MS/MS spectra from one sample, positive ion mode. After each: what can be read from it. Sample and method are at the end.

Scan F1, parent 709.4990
dominant (over 50%): 537.484
intermediate (15 to 50%): 538.489
minor (up to 15%): 299.255 [C18H35O3+] / 123.117 [C9H15+] / 539.489 / 109.101 [C8H13+] / 95.086 [C7H11+] / 565.519 [C36H69O4+] / 125.142 / 313.275 [C19H37O3+] / 137.134 [C10H17+] / 111.117 [C8H15+] / 521.448 / 622.022 / 183.064 [C9H11O4+] / 195.177 / 83.088 / 239.237 / 566.520 / 452.059 / 227.111 / 299.343 / 537.604 / 85.101 / 675.391 / 375.245 / 81.071 / 271.220 / 312.269 / 563.492 / 179.065 / 217.064 / 170.071 / 210.046 / 296.019 / 609.891
Annotation: Likely formula C37H73O10P ([M+H]+, ion C37H74O10P+). Likely class: Glycerophospholipids. Eluted at 507 s.

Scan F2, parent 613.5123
dominant (over 50%): 115.087 [C5H11N2O+] / 337.283 [C20H37N2O2+]
intermediate (15 to 50%): 613.512 [C35H69N2O6+ precursor] / 338.269 [C20H36NO3+] / 355.293 [C20H39N2O3+] / 116.070 [C5H10NO2+] / 319.273 [C20H35N2O+]
minor (up to 15%): 159.076 [C6H11N2O3+] / 356.296 / 339.276 / 133.097 [C5H13N2O2+] / 116.089 / 97.076 [C5H9N2+] / 373.305 [C20H41N2O4+] / 223.207 [C15H27O+] / 240.231 / 113.069 / 320.275 / 291.278 / 141.067
Annotation: Likely formula C35H68N2O6 ([M+H]+, ion C35H69N2O6+). Eluted at 536 s.
Candidates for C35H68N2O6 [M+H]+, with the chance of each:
CC(C)CCCCCCCCCC(O)CC(=O)OC(CCCCCCCCCC(C)C)CC(=O)NC(CCCN)C(=O)O (in silico) 0.13
none of these 0.87

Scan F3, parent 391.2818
dominant (over 50%): 149.023 [C8H5O3+]
intermediate (15 to 50%): 150.024 / 167.029
minor (up to 15%): 227.144 / 137.111 / 389.293 / 137.130 / 150.118 / 229.128 / 325.694 / 72.080 / 123.042 [C7H7O2+] / 130.828 / 161.046 / 389.257 / 122.035 / 224.083 / 237.088 / 165.135 / 201.159 / 85.986 / 121.097 / 255.175 / 373.291 / 121.031 / 134.106 / 367.210 / 168.060 / 245.193 / 351.144 / 389.200 / 389.345 / 212.157 / 324.343 / 161.006 / 284.291
Annotation: Ion formula C24H39O4+; adduct and structure open. Likely class: Benzene and substituted derivatives. Eluted at 570 s.

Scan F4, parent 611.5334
dominant (over 50%): 115.087 [C5H11N2O+] / 351.298 [C21H39N2O2+] / 369.310 [C21H41N2O3+] / 611.534 [C36H71N2O5+ precursor]
intermediate (15 to 50%): 352.287 [C21H38NO3+] / 116.071 [C5H10NO2+] / 237.220 [C16H29O+] / 133.097 [C5H13N2O2+] / 333.288
minor (up to 15%): 370.310 / 387.320 [C21H43N2O4+] / 357.309 [C20H41N2O3+] / 116.089 / 159.076 [C6H11N2O3+] / 593.519 [C36H69N2O4+ loss of H2O] / 141.065 [C6H9N2O2+] / 388.322 / 254.246 [C16H32NO+] / 121.101 [C9H13+] / 334.293 / 353.287 / 135.115 [C5H15N2O2+] / 219.208 / 365.317 / 366.302 / 306.281 / 371.314 / 594.525 / 98.059 / 114.055 / 358.315
Annotation: Likely formula C36H70N2O5 ([M+H]+, ion C36H71N2O5+). Likely class: Carboxylic acids and derivatives. Eluted at 615 s.
Candidates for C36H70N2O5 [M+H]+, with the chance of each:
CCCCCCCCCCCCCC(CC(=O)NC(CCCN)C(=O)O)OC(=O)CCCCCCCCCCCC(C)C (in silico) 0.08
CCCCCCCCCCCCCCC(=O)OC(CCCCCCCCCCCCC)CC(=O)NC(CCCN)C(=O)O (in silico) 0.03
CC(C)CCCCCCCCCCCC(=O)OC(CCCCCCCCCCC(C)C)CC(=O)NC(CCCN)C(=O)O (in silico) 0.03
none of these 0.86

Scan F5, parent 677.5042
dominant (over 50%): 677.505 [C37H70N2NaO7+ precursor]
minor (up to 15%): 435.278 [C22H40N2NaO5+] / 590.471 [C34H65NNaO5+ loss of C3H5NO2] / 436.282 / 591.475 / 348.248 [C19H35NNaO3+] / 659.491 [C37H68N2NaO6+ loss of H2O] / 128.031 [C3H7NNaO3+] / 572.462 / 417.270 [C22H38N2NaO4+] / 660.497 / 615.498 / 544.467 / 573.465 / 545.468 / 592.480 / 437.289 / 153.065 / 349.256 / 97.103 [C7H13+] / 117.090 [C6H13O2+] / 211.028 / 330.236 / 629.454 / 502.269 / 403.285 / 145.061 / 373.277 / 299.934 / 631.458 [C36H64NaO7+ loss of CH6N2] / 675.475 / 391.309 / 639.518
Annotation: Likely formula C37H70N2O7 ([M+Na]+, ion C37H70N2NaO7+). Likely class: Carboxylic acids and derivatives. Eluted at 629 s.
Candidates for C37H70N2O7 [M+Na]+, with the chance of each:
CC(C)CCCCCCCCCCCC(=O)OC(CCCCCCCCCCCC(C)C)CC(=O)NCC(=O)NC(CO)C(=O)O 0.48
NAGlySer 15:0/17:0, CCCCCCCCCCCCCCC(=O)OC(CCCCCCCC)CCCCCCCC(=O)NCC(=O)NC(CO)C(=O)O 0.07
CCCC(C)CCCCCCCCCC(CC(=O)NCC(=O)NC(CO)C(=O)O)OC(=O)CCCCCCCCCCCC(C)C 0.05
none of these 0.40

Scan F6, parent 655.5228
dominant (over 50%): 308.257 [C19H34NO2+] / 145.061 [C5H9N2O3+] / 280.262 [C18H34NO+] / 251.236 [C17H31O+]
intermediate (15 to 50%): 395.288 [C22H39N2O4+] / 413.299 [C22H41N2O5+] / 233.225 [C17H29+] / 326.267 [C19H36NO3+] / 106.050 [C3H8NO3+] / 381.309 [C22H41N2O3+] / 131.080 [C5H11N2O2+] / 309.260 / 281.265
minor (up to 15%): 163.071 [C5H11N2O4+] / 252.239 / 298.272 [C18H36NO2+] / 396.291 / 137.133 [C10H17+] / 327.270 / 637.509 [C37H69N2O6+ loss of H2O] / 330.263 [C18H36NO4+] / 414.302 / 135.117 [C10H15+] / 111.116 [C8H15+] / 399.320 [C22H43N2O4+] / 234.228 / 97.101 [C7H13+] / 121.102 [C9H13+] / 95.085 [C7H11+] / 149.132 [C11H17+] / 116.033 [C4H6NO3+] / 638.514 / 151.147 [C11H19+] / 146.064 / 312.253 [C18H34NO3+] / 282.242 [C17H32NO2+]
Annotation: Likely formula C37H70N2O7 ([M+H]+, ion C37H71N2O7+). Likely class: Carboxylic acids and derivatives. Eluted at 630 s.
Candidates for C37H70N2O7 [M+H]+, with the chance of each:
CC(C)CCCCCCCCCCCC(=O)OC(CCCCCCCCCCCC(C)C)CC(=O)NCC(=O)NC(CO)C(=O)O 0.49
NAGlySer 15:0/17:0, CCCCCCCCCCCCCCC(=O)OC(CCCCCCCC)CCCCCCCC(=O)NCC(=O)NC(CO)C(=O)O 0.05
none of these 0.46

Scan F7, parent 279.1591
dominant (over 50%): 149.023 [C8H5O3+]
intermediate (15 to 50%): 277.252
minor (up to 15%): 150.026 / 230.925 / 117.073 / 157.097 / 257.135 / 137.088 / 221.100 / 261.128 / 137.924 / 207.132 / 210.882 / 237.171 / 149.095 [C10H13O+] / 165.168 / 186.094 / 170.022 / 192.874 / 251.925 / 115.970 / 180.101 / 171.195 / 196.889 / 215.891 / 221.183 / 239.149 / 168.994 / 192.082 / 243.885 / 118.084 / 231.158 / 135.927 / 169.100 [C13H13+] / 214.015 / 219.054
Annotation: Ion formula C16H23O4+; adduct and structure open. Eluted at 722 s.
Candidates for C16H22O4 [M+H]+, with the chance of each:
Dibutyl phthalate, CCCCOC(=O)c1ccccc1C(=O)OCCCC 0.10
Octyl hydrogen phthalate, CCCCCCCCOC(=O)c1ccccc1C(=O)O 0.05
none of these 0.85

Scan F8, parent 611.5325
dominant (over 50%): 115.086 [C5H11N2O+] / 351.298 [C21H39N2O2+]
intermediate (15 to 50%): 369.308 [C21H41N2O3+] / 611.534 [C36H71N2O5+ precursor] / 352.281 [C21H38NO3+] / 593.524 [C36H69N2O4+ loss of H2O] / 357.308 [C20H41N2O3+] / 237.220 [C16H29O+] / 333.288 / 116.090 / 116.070 [C5H10NO2+] / 121.101 [C9H13+] / 370.312 / 609.331 / 353.288 / 141.066 [C6H9N2O2+] / 159.073
minor (up to 15%): 157.095 / 294.278 [C19H36NO+] / 387.322 [C21H43N2O4+] / 295.281 / 350.277 / 173.060 [C11H9O2+] / 93.070 [C7H9+] / 195.086 / 343.311 / 201.165 [C15H21+] / 355.287 [C21H39O4+] / 371.321 / 383.289 [C21H39N2O4+] / 114.058 / 98.063 / 517.498 / 133.105 / 301.140 / 309.294
Annotation: Likely formula C36H70N2O5 ([M+H]+, ion C36H71N2O5+). Likely class: Carboxylic acids and derivatives. Eluted at 743 s.
Candidates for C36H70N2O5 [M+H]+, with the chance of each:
CCCCCCCCCCCCCC(CC(=O)NC(CCCN)C(=O)O)OC(=O)CCCCCCCCCCCC(C)C (in silico) 0.08
CCCCCCCCCCCCCCC(=O)OC(CCCCCCCCCCCCC)CC(=O)NC(CCCN)C(=O)O (in silico) 0.03
CC(C)CCCCCCCCCCCC(=O)OC(CCCCCCCCCCC(C)C)CC(=O)NC(CCCN)C(=O)O (in silico) 0.03
none of these 0.86

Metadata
Source given for the study: environmental samples
MS platform: maXis
Preparation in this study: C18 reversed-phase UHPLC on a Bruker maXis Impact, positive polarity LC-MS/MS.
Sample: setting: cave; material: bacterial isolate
Dataset: Cave Bacteria Metabolic Profiling
Accession: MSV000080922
